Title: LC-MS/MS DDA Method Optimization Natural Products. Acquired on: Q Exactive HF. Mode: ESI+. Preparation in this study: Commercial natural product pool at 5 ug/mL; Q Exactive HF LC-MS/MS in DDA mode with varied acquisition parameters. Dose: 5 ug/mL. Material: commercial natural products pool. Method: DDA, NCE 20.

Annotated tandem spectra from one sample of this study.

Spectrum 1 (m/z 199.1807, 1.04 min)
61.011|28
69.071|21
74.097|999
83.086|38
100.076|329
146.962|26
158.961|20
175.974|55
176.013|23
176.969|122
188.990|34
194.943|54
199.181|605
Ion C11H23N2O+, likely [M+H]+ of C11H22N2O; structure open. Likely class: Organic carbonic acids and derivatives.
Ranked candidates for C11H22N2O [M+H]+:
3-cyclohexyl-1,1-diethylurea, CCN(CC)C(=O)NC1CCCCC1: 0.20
something else: 0.80

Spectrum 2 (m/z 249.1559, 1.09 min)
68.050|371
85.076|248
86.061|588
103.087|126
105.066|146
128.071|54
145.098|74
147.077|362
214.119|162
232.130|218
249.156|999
Putatively Negamycin (C9H20N4O4, [M+H]+): CN(CC(=O)O)NC(=O)CC(N)CC(O)CN. Belongs to Organic acids and derivatives > Carboxylic acids and derivatives.

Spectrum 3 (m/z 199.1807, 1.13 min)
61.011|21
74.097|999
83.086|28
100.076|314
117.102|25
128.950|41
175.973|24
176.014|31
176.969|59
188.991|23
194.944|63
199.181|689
Assigned ions: 100.076 C5H10NO+, 74.097 C4H12N+. Ion C11H23N2O+, likely [M+H]+ of C11H22N2O; structure open. Likely class: Organic carbonic acids and derivatives.
Ranked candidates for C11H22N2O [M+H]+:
3-cyclohexyl-1,1-diethylurea, CCN(CC)C(=O)NC1CCCCC1: 0.20
something else: 0.80

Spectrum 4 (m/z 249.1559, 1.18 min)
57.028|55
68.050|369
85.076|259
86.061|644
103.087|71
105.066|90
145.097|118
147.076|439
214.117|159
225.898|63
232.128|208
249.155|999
Negamycin, CN(CC(=O)O)NC(=O)CC(N)CC(O)CN; C9H20N4O4, [M+H]+. No standard was run. Likely class: Carboxylic acids and derivatives.
Ranked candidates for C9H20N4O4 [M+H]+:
Negamycin, CN(CC(=O)O)NC(=O)CC(N)CC(O)CN: 0.92
something else: 0.08

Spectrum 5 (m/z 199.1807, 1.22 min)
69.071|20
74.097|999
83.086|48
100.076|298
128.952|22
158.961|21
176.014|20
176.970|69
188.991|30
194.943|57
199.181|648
Peaks explained: 100.076 C5H10NO+, 83.086 C6H11+, 74.097 C4H12N+. Ion C11H23N2O+, likely [M+H]+ of C11H22N2O; structure open. Likely class: Organic carbonic acids and derivatives.
Ranked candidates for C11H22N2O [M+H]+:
3-cyclohexyl-1,1-diethylurea, CCN(CC)C(=O)NC1CCCCC1: 0.20
something else: 0.80

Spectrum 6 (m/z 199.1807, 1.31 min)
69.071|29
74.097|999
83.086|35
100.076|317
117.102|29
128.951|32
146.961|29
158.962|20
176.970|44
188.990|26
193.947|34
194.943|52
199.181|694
Peaks explained: 100.076 C5H10NO+, 74.097 C4H12N+. Ion C11H23N2O+, likely [M+H]+ of C11H22N2O; structure open. Likely class: Organic carbonic acids and derivatives.
Ranked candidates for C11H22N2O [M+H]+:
3-cyclohexyl-1,1-diethylurea, CCN(CC)C(=O)NC1CCCCC1: 0.20
something else: 0.80

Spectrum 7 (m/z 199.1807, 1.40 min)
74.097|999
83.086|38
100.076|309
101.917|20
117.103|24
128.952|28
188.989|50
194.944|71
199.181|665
Fragments: 100.076 C5H10NO+, 74.097 C4H12N+. Ion C11H23N2O+, likely [M+H]+ of C11H22N2O; structure open. Likely class: Organic carbonic acids and derivatives.
Ranked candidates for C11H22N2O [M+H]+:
3-cyclohexyl-1,1-diethylurea, CCN(CC)C(=O)NC1CCCCC1: 0.20
something else: 0.80

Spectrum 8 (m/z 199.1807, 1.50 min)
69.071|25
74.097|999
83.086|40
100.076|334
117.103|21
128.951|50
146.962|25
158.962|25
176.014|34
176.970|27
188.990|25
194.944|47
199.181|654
Fragments: 100.076 C5H10NO+, 74.097 C4H12N+. Ion C11H23N2O+, likely [M+H]+ of C11H22N2O; structure open. Likely class: Organic carbonic acids and derivatives.
Ranked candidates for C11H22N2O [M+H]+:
3-cyclohexyl-1,1-diethylurea, CCN(CC)C(=O)NC1CCCCC1: 0.15
something else: 0.85

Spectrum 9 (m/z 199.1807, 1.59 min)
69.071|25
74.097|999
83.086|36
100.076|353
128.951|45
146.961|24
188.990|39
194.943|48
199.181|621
Ion C11H23N2O+, likely [M+H]+ of C11H22N2O; structure open. Likely class: Organic carbonic acids and derivatives.
Ranked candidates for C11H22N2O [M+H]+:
3-cyclohexyl-1,1-diethylurea, CCN(CC)C(=O)NC1CCCCC1: 0.20
something else: 0.80

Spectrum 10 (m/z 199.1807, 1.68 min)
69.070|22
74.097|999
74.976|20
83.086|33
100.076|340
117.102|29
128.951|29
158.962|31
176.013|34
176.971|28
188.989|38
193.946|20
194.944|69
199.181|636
Ion C11H23N2O+, likely [M+H]+ of C11H22N2O; structure open. Likely class: Organic carbonic acids and derivatives.
Ranked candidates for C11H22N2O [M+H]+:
3-cyclohexyl-1,1-diethylurea, CCN(CC)C(=O)NC1CCCCC1: 0.20
something else: 0.80

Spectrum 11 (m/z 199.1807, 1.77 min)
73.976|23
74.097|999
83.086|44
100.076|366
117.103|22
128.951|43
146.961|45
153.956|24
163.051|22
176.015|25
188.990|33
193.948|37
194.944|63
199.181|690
Ion C11H23N2O+, likely [M+H]+ of C11H22N2O; structure open. Likely class: Organic carbonic acids and derivatives.
Ranked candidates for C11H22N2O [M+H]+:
3-cyclohexyl-1,1-diethylurea, CCN(CC)C(=O)NC1CCCCC1: 0.20
something else: 0.80

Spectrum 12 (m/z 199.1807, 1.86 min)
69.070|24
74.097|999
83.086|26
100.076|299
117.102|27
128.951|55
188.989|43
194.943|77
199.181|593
Main product ions: 100.076 C5H10NO+, 74.097 C4H12N+. Ion C11H23N2O+, likely [M+H]+ of C11H22N2O; structure open. Likely class: Organic carbonic acids and derivatives.
Ranked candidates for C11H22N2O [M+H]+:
3-cyclohexyl-1,1-diethylurea, CCN(CC)C(=O)NC1CCCCC1: 0.20
something else: 0.80

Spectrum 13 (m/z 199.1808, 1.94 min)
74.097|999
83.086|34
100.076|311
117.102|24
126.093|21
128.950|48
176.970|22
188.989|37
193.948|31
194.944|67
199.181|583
Fragment formulas: 100.076 C5H10NO+, 74.097 C4H12N+. Ion C11H23N2O+, likely [M+H]+ of C11H22N2O; structure open. Likely class: Organic carbonic acids and derivatives.
Ranked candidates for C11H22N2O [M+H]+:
3-cyclohexyl-1,1-diethylurea, CCN(CC)C(=O)NC1CCCCC1: 0.20
something else: 0.80

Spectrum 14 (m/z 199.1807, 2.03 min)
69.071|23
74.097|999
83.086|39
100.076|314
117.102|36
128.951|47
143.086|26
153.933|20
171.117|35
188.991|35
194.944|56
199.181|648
Ion C11H23N2O+, likely [M+H]+ of C11H22N2O; structure open. Likely class: Organic carbonic acids and derivatives.
Ranked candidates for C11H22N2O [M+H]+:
3-cyclohexyl-1,1-diethylurea, CCN(CC)C(=O)NC1CCCCC1: 0.20
something else: 0.80

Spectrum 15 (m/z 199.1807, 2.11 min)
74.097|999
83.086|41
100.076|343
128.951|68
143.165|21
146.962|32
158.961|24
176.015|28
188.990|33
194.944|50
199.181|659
Main product ions: 100.076 C5H10NO+, 74.097 C4H12N+. Ion C11H23N2O+, likely [M+H]+ of C11H22N2O; structure open. Likely class: Organic carbonic acids and derivatives.
Ranked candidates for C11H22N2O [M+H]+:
3-cyclohexyl-1,1-diethylurea, CCN(CC)C(=O)NC1CCCCC1: 0.15
something else: 0.85

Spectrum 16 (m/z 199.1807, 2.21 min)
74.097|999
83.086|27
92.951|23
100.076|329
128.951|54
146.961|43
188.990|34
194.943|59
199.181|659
Ion C11H23N2O+, likely [M+H]+ of C11H22N2O; structure open. Likely class: Organic carbonic acids and derivatives.
Ranked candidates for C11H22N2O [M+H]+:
3-cyclohexyl-1,1-diethylurea, CCN(CC)C(=O)NC1CCCCC1: 0.15
something else: 0.85

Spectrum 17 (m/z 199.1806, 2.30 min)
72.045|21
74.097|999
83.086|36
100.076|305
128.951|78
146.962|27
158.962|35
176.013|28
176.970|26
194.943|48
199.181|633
Main product ions: 100.076 C5H10NO+, 74.097 C4H12N+. Ion C11H23N2O+, likely [M+H]+ of C11H22N2O; structure open. Likely class: Organic carbonic acids and derivatives.
Ranked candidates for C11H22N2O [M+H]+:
3-cyclohexyl-1,1-diethylurea, CCN(CC)C(=O)NC1CCCCC1: 0.15
something else: 0.85

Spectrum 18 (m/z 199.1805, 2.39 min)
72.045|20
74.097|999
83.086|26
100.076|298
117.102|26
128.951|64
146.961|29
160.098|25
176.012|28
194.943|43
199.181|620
Fragments: 100.076 C5H10NO+, 74.097 C4H12N+. Ion C11H23N2O+, likely [M+H]+ of C11H22N2O; structure open. Likely class: Organic carbonic acids and derivatives.
Ranked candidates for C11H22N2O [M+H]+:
3-cyclohexyl-1,1-diethylurea, CCN(CC)C(=O)NC1CCCCC1: 0.45
something else: 0.55

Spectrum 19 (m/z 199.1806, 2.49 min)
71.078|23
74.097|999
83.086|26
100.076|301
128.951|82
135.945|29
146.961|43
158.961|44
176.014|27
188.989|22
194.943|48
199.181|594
Peaks explained: 100.076 C5H10NO+, 74.097 C4H12N+. Ion C11H23N2O+, likely [M+H]+ of C11H22N2O; structure open. Likely class: Organic carbonic acids and derivatives.
Ranked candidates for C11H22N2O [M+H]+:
3-cyclohexyl-1,1-diethylurea, CCN(CC)C(=O)NC1CCCCC1: 0.15
something else: 0.85

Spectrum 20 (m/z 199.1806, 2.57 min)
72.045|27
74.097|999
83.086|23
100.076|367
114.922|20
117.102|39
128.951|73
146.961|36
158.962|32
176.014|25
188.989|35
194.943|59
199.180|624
Fragments: 100.076 C5H10NO+, 74.097 C4H12N+. Ion C11H23N2O+, likely [M+H]+ of C11H22N2O; structure open. Likely class: Organic carbonic acids and derivatives.
Ranked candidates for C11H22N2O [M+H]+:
3-cyclohexyl-1,1-diethylurea, CCN(CC)C(=O)NC1CCCCC1: 0.15
something else: 0.85

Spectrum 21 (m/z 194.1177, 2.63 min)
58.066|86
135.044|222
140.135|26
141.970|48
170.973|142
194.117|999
Peaks explained: 135.044 C8H7O2+, 58.066 C3H8N+. Ion C11H16NO2+, likely [M+H]+ of C11H15NO2; structure open.
Ranked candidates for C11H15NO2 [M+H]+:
1,3-Benzodioxolylbutanamine, CCC(N)Cc1ccc2c(c1)OCO2: 0.28
CNC(C)Cc1cccc(C(=O)O)c1 (in silico): 0.03
something else: 0.69

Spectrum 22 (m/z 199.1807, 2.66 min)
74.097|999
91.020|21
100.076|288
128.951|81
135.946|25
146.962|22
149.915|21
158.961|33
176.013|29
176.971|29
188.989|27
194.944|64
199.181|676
Ion C11H23N2O+, likely [M+H]+ of C11H22N2O; structure open. Likely class: Organic carbonic acids and derivatives.
Ranked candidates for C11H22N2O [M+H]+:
3-cyclohexyl-1,1-diethylurea, CCN(CC)C(=O)NC1CCCCC1: 0.15
something else: 0.85

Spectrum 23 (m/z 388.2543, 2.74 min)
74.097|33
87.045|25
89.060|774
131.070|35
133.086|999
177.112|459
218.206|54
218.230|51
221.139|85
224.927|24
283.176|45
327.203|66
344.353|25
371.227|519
Fragments: 371.227 C16H35O9+, 283.176 C12H27O7+, 177.112 C8H17O4+, 133.086 C6H13O3+, 89.060 C4H9O2+. Octaethylene glycol, OCCOCCOCCOCCOCCOCCOCCOCCO; C16H34O9, [M+NH4]+. No standard was run. Likely class: Organooxygen compounds.
Ranked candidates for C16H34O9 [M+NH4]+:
Octaethylene glycol, OCCOCCOCCOCCOCCOCCOCCOCCO: 0.91
something else: 0.09

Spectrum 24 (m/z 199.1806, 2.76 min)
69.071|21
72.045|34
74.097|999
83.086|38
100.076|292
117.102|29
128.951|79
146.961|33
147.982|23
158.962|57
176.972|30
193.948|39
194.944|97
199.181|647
Ion C11H23N2O+, likely [M+H]+ of C11H22N2O; structure open. Likely class: Organic carbonic acids and derivatives.
Ranked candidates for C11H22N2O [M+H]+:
3-cyclohexyl-1,1-diethylurea, CCN(CC)C(=O)NC1CCCCC1: 0.15
something else: 0.85

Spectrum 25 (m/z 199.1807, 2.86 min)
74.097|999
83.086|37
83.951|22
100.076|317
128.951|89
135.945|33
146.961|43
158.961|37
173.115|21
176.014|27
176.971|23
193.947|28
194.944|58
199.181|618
Ion C11H23N2O+, likely [M+H]+ of C11H22N2O; structure open. Likely class: Organic carbonic acids and derivatives.
Ranked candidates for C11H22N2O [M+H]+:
3-cyclohexyl-1,1-diethylurea, CCN(CC)C(=O)NC1CCCCC1: 0.15
something else: 0.85

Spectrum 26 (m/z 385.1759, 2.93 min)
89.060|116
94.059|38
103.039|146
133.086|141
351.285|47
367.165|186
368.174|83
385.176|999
Fragments: 367.165 C21H23N2O4+, 103.039 C4H7O3+. The ion is C21H25N2O5+.

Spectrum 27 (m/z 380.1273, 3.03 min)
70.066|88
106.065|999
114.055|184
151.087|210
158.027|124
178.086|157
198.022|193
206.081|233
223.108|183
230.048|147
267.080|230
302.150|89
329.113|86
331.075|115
Ion C17H22N3O5S+, likely [M+H]+ of C17H21N3O5S; structure open. Likely class: Carboxylic acids and derivatives.

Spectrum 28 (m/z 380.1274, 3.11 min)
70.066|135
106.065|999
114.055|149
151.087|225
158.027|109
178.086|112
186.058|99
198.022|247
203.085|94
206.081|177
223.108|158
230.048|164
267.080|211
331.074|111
Ion C17H22N3O5S+, likely [M+H]+ of C17H21N3O5S; structure open. Likely class: Carboxylic acids and derivatives.

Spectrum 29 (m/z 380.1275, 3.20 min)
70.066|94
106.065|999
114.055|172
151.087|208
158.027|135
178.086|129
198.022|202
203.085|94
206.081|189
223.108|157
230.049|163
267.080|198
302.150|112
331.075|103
Assigned ions: 198.022 C8H8NO3S+, 151.087 C8H11N2O+, 106.065 C7H8N+. Ion C17H22N3O5S+, likely [M+H]+ of C17H21N3O5S; structure open.
Ranked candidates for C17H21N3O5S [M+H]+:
COC(=O)C(NC(=O)C(N)c1ccccc1)C1NC(C(=O)O)=C(C)CS1 (in silico): 0.07
COC1(NC(=O)C(N)c2ccccc2)C(=O)N2C(C(=O)O)C(C)(C)SC21: 0.06
something else: 0.87

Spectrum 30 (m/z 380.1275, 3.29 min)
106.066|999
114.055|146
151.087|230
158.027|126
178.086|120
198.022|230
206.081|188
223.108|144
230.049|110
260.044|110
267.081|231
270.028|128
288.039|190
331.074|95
Ion C17H22N3O5S+, likely [M+H]+ of C17H21N3O5S; structure open. Likely class: Carboxylic acids and derivatives.

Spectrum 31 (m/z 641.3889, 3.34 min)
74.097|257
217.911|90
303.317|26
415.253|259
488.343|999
Unknown.

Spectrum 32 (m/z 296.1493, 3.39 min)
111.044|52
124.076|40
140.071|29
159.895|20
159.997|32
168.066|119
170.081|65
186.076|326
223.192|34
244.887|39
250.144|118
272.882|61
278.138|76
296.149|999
Ion C15H22NO5+, likely [M+H]+ of C15H21NO5; structure open.
Ranked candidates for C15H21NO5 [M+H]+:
CC12OC(=O)C1(C(O)C1C=CCCC1)NC(=O)C2CCO: 0.18
CC12OCCC1C(=O)NC2(C(=O)O)C(O)C1C=CCCC1: 0.07
something else: 0.75

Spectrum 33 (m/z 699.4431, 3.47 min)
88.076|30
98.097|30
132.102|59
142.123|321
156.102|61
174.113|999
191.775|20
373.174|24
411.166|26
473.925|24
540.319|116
Fragment formulas: 174.113 C8H16NO3+, 156.102 C8H14NO2+, 142.123 C8H16NO+. Level 3: C36H62N2O11 | [M+H]+ | COC1C(O)CC(=O)OC(C)CC=CC=CC(OC2CCC(N(C)C)C(C)O2)C(C)CC(CC=O)C1OC1OC(C)C(O)C(N(C)C)C1O or isomer
